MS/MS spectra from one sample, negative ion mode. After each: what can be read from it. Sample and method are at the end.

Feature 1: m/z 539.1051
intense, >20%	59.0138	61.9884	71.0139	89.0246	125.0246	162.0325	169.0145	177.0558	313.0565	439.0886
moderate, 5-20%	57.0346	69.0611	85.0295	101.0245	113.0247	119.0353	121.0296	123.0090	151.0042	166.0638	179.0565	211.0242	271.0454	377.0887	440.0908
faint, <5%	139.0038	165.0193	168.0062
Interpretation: Ion formula C23H23O15-; adduct and structure open. (p = 1.00). Collision energy 27.5.
Peak formulas, by exact mass: 57.0346 C3H5O-; 59.0138 C2H3O2-; 71.0139 C3H3O2-; 85.0295 C4H5O2-; 89.0246 C3H5O3-; 101.0245 C4H5O3-; 113.0247 C5H5O3-; 119.0353 C4H7O4-; 121.0296 C7H5O2-; 125.0246 C6H5O3-; 162.0325 C9H6O3-•; 165.0193 C8H5O4-; 169.0145 C7H5O5-; 177.0558 C10H9O3-; 179.0565 C6H11O6-; 211.0242 C9H7O6-; 271.0454 C11H11O8-; 313.0565 C13H13O9-; 377.0887 C18H17O9-; 439.0886 C19H19O12-

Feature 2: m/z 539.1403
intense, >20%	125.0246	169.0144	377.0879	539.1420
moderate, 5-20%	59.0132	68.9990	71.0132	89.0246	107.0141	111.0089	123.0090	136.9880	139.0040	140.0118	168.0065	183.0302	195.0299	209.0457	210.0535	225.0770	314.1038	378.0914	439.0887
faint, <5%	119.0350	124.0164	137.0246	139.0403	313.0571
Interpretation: C24H27O14-; most likely C24H28O14 as [M-H]-. No structure assigned. (p = 0.89). Collision energy 27.5.
Peak formulas, by exact mass: 59.0132 C2H3O2-; 68.9990 C3HO2-; 71.0132 C3H3O2-; 89.0246 C3H5O3-; 111.0089 C5H3O3-; 119.0350 C4H7O4-; 125.0246 C6H5O3-; 137.0246 C7H5O3-; 139.0403 C7H7O3-; 140.0118 C6H4O4-•; 168.0065 C7H4O5-•; 169.0144 C7H5O5-; 183.0302 C8H7O5-; 195.0299 C9H7O5-; 209.0457 C10H9O5-; 225.0770 C11H13O5-; 313.0571 C13H13O9-; 377.0879 C18H17O9-; 439.0887 C19H19O12-; 539.1420 C24H27O14- (precursor)

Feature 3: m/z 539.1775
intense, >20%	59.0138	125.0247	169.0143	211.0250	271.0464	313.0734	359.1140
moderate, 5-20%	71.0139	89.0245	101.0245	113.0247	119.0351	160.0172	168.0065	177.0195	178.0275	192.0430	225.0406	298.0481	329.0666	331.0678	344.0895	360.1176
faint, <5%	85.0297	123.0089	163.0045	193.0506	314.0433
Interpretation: C25H31O13-; most likely C25H32O13 as [M-H]-. No structure assigned. (p = 0.99). Collision energy 27.5.
Chance of each structure for C25H32O13 [M-H]-: CC(C=CCC1C(=O)CCC1CC(=O)O)OC1OC(COC(=O)c2cc(O)c(O)c(O)c2)C(O)C(O)C1O 18%; O=C(O)CC1CCC(=O)C1CC=CCCOC1OC(COC(=O)c2cc(O)c(O)c(O)c2)C(O)C(O)C1O 13%; something else 69%
Peak formulas, by exact mass: 59.0138 C2H3O2-; 71.0139 C3H3O2-; 89.0245 C3H5O3-; 101.0245 C4H5O3-; 113.0247 C5H5O3-; 119.0351 C4H7O4-; 125.0247 C6H5O3-; 169.0143 C7H5O5-; 177.0195 C9H5O4-; 211.0250 C9H7O6-; 225.0406 C10H9O6-; 271.0464 C11H11O8-; 329.0666 C17H13O7-; 331.0678 C13H15O10-; 359.1140 C19H19O7-

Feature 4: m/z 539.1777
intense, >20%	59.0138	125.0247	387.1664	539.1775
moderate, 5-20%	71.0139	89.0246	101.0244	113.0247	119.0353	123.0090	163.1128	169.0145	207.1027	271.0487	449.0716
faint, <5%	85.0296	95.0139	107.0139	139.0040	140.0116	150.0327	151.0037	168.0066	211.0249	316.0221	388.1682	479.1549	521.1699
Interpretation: C25H31O13-; most likely C25H32O13 as [M-H]-. No structure assigned. (p = 0.99). Collision energy 27.5.
Chance of each structure for C25H32O13 [M-H]-: O=C(O)CC1CCC(=O)C1CC=CCCOC1OC(COC(=O)c2cc(O)c(O)c(O)c2)C(O)C(O)C1O 11%; CC(C=CCC1C(=O)CCC1CC(=O)O)OC1OC(COC(=O)c2cc(O)c(O)c(O)c2)C(O)C(O)C1O 6%; something else 83%
Peak formulas, by exact mass: 59.0138 C2H3O2-; 71.0139 C3H3O2-; 85.0296 C4H5O2-; 89.0246 C3H5O3-; 101.0244 C4H5O3-; 113.0247 C5H5O3-; 119.0353 C4H7O4-; 125.0247 C6H5O3-; 163.1128 C11H15O-; 169.0145 C7H5O5-; 207.1027 C12H15O3-; 211.0249 C9H7O6-; 387.1664 C18H27O9-; 539.1775 C25H31O13- (precursor)

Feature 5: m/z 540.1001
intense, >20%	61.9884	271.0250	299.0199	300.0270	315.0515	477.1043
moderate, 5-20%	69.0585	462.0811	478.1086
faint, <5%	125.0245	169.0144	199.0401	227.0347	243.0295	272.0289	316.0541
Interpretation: Unknown. Collision energy 27.5.

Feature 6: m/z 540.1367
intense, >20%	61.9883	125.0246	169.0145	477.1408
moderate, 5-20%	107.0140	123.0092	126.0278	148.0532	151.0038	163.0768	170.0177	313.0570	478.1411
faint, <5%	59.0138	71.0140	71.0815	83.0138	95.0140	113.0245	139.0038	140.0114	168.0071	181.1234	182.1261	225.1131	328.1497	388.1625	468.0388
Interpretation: Not annotated. Collision energy 27.5.

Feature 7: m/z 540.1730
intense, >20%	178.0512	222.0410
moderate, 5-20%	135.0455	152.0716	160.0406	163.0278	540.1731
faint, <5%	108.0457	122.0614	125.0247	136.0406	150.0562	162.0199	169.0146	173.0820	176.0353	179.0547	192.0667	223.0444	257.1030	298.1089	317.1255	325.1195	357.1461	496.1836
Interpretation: Level 4: C24H31NO13 | [M-H]-. Collision energy 27.5.
Peak formulas, by exact mass: 122.0614 C7H8NO-; 125.0247 C6H5O3-; 135.0455 C8H7O2-; 136.0406 C7H6NO2-; 152.0716 C8H10NO2-; 160.0406 C9H6NO2-; 163.0278 C8H5NO3-•; 169.0146 C7H5O5-; 176.0353 C9H6NO3-; 178.0512 C9H8NO3-; 192.0667 C10H10NO3-; 222.0410 C10H8NO5-; 496.1836 C23H30NO11- (loss of CO2); 540.1731 C24H30NO13- (precursor)

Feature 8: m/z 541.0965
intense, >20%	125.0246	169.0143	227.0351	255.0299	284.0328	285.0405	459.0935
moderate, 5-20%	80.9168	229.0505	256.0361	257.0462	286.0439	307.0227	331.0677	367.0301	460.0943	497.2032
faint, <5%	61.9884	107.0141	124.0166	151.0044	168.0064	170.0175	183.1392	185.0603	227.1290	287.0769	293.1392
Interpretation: No annotation. Collision energy 27.5.

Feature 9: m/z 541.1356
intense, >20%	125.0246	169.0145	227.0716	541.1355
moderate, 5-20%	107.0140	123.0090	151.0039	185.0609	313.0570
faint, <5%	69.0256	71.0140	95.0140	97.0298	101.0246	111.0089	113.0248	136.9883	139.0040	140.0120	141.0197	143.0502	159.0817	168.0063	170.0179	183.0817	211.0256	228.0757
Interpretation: Ion formula C27H25O12-; adduct and structure open. (p = 1.00). Collision energy 27.5.
Peak formulas, by exact mass: 71.0140 C3H3O2-; 125.0246 C6H5O3-; 143.0502 C10H7O-; 169.0145 C7H5O5-; 185.0609 C12H9O2-; 227.0716 C14H11O3-; 313.0570 C13H13O9-; 541.1355 C27H25O12- (precursor)

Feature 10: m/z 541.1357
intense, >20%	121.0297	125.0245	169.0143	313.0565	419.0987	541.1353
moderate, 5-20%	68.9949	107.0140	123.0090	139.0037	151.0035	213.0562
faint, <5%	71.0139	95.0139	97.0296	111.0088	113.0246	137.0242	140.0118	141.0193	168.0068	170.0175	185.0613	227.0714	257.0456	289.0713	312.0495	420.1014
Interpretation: C27H25O12-; most likely C27H26O12 as [M-H]-. No structure assigned. Likely class: Stilbenes. (p = 0.95). Collision energy 27.5.
Chance of each structure for C27H26O12 [M-H]-: O=C(OCC1OC(Oc2cc(O)cc(C=Cc3ccc(O)cc3)c2)C(O)C(O)C1O)c1cc(O)c(O)c(O)c1 9%; Resveratrol 4'-(6-galloylglucoside), O=C(OCC1OC(Oc2ccc(C=Cc3cc(O)cc(O)c3)cc2)C(O)C(O)C1O)c1cc(O)c(O)c(O)c1 7%; something else 84%
Peak formulas, by exact mass: 71.0139 C3H3O2-; 95.0139 C5H3O2-; 111.0088 C5H3O3-; 121.0297 C7H5O2-; 125.0245 C6H5O3-; 169.0143 C7H5O5-; 185.0613 C12H9O2-; 213.0562 C13H9O3-; 227.0714 C14H11O3-; 257.0456 C14H9O5-; 289.0713 C15H13O6-; 313.0565 C13H13O9-; 419.0987 C20H19O10-; 541.1353 C27H25O12- (precursor)

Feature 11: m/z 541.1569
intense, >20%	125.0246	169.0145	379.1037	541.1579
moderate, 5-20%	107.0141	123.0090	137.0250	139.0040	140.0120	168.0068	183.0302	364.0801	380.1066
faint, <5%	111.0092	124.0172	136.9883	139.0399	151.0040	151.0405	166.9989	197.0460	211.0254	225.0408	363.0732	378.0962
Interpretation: C24H29O14-; most likely C24H30O14 as [M-H]-. No structure assigned. (p = 0.99). Collision energy 27.5.
Peak formulas, by exact mass: 125.0246 C6H5O3-; 137.0250 C7H5O3-; 139.0399 C7H7O3-; 169.0145 C7H5O5-; 183.0302 C8H7O5-; 225.0408 C10H9O6-; 364.0801 C17H16O9-•; 379.1037 C18H19O9-; 541.1579 C24H29O14- (precursor)

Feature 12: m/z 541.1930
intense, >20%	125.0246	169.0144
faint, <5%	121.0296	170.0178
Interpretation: C25H33O13-; most likely C25H34O13 as [M-H]-. No structure assigned. (p = 0.97). Collision energy 27.5.
Peak formulas, by exact mass: 125.0246 C6H5O3-; 169.0144 C7H5O5-

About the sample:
Study organism: Persicaria chinensis
MS platform: Q Exactive
Data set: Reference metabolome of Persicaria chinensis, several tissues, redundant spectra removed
